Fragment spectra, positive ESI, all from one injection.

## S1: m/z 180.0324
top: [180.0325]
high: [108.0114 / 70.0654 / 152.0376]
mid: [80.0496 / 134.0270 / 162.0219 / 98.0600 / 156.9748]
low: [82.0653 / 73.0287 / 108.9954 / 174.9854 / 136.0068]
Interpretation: Composition C5H10NO4S+; not identified further. Estimated probability 0.99. Observed at 0.3 min.
Annotated peaks: m/z 180.0325 C5H10NO4S+ (precursor); m/z 162.0219 C5H8NO3S+ loss of H2O; m/z 152.0376 C4H10NO3S+ loss of CO; m/z 136.0068 C3H6NO3S+ loss of C2H4O; m/z 134.0270 C4H8NO2S+ loss of CH2O2; m/z 108.9954 C2H5O3S+ loss of C3H5NO; m/z 108.0114 C2H6NO2S+ loss of C3H4O2; m/z 98.0600 C5H8NO+ loss of H2O3S; m/z 82.0653 C5H8N+ loss of H2O4S; m/z 80.0496 C5H6N+ loss of H4O4S; m/z 73.0287 C3H5O2+; m/z 70.0654 C4H8N+

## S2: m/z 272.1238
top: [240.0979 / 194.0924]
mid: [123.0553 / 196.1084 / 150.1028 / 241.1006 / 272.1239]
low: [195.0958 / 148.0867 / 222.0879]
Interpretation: C11H18N3O5+; most likely C11H17N3O5 as [M+H]+. No structure assigned. Estimated probability 0.85. Observed at 0.4 min.
Candidates for C11H17N3O5 [M+H]+, with the chance of each: COC(C)C(NC(Cc1cnc[nH]1)C(=O)O)C(=O)O (in silico): 14%; not listed: 86%
Annotated peaks: m/z 272.1239 C11H18N3O5+ (precursor); m/z 240.0979 C10H14N3O4+ loss of CH4O; m/z 196.1084 C9H14N3O2+ loss of C2H4O3; m/z 194.0924 C9H12N3O2+ loss of C2H6O3; m/z 150.1028 C8H12N3+; m/z 123.0553 C6H7N2O+

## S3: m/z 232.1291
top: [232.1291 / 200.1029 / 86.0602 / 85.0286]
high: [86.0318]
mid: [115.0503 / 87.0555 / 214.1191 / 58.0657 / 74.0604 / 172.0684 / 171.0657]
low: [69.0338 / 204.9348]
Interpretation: Tentative composition C9H18N3O4+. Estimated probability 0.75. Observed at 0.5 min.
Annotated peaks: m/z 232.1291 C9H18N3O4+ (precursor); m/z 214.1191 C9H16N3O3+ loss of H2O; m/z 200.1029 C8H14N3O3+ loss of CH4O; m/z 171.0657 C8H11O4+ loss of CH7N3; m/z 115.0503 C4H7N2O2+; m/z 87.0555 C3H7N2O+; m/z 86.0602 C4H8NO+; m/z 85.0286 C4H5O2+; m/z 74.0604 C3H8NO+; m/z 69.0338 C4H5O+; m/z 58.0657 C3H8N+

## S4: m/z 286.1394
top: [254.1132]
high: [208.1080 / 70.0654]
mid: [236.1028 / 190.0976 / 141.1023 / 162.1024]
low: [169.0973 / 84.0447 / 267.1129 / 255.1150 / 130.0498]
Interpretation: C12H20N3O5+; most likely C12H19N3O5 as [M+H]+. No structure assigned. Estimated probability 0.88. Observed at 0.6 min.
Annotated peaks: m/z 254.1132 C11H16N3O4+ loss of CH4O; m/z 236.1028 C11H14N3O3+ loss of CH6O2; m/z 208.1080 C10H14N3O2+ loss of C2H6O3; m/z 190.0976 C10H12N3O+ loss of C2H8O4; m/z 162.1024 C9H12N3+; m/z 141.1023 C7H13N2O+; m/z 70.0654 C4H8N+

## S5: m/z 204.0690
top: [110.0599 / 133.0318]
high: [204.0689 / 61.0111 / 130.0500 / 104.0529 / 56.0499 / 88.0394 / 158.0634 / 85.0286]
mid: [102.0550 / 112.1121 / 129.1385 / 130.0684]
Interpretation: Tentative composition C8H14NO3S+. Class: Carboxylic acids and derivatives. Estimated probability 0.74. Observed at 1.4 min.
Annotated peaks: m/z 204.0689 C8H14NO3S+ (precursor); m/z 158.0634 C7H12NOS+ loss of CH2O2; m/z 133.0318 C5H9O2S+ loss of C3H5NO; m/z 130.0684 C6H12NS+ loss of C2H2O3; m/z 130.0500 C5H8NO3+ loss of C3H6S; m/z 112.1121 C7H14N+ loss of CO3S; m/z 110.0599 C6H8NO+ loss of C2H6O2S; m/z 104.0529 C4H10NS+; m/z 102.0550 C4H8NO2+; m/z 88.0394 C3H6NO2+; m/z 85.0286 C4H5O2+; m/z 61.0111 C2H5S+; m/z 56.0499 C3H6N+

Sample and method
Organism: Mus musculus
Instrument: Q Exactive
Preparation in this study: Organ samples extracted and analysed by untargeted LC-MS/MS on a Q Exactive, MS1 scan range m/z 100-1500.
Sample: material: heart; sex: female
Project: ABX 3D Mouse Plates 22-28
Accession: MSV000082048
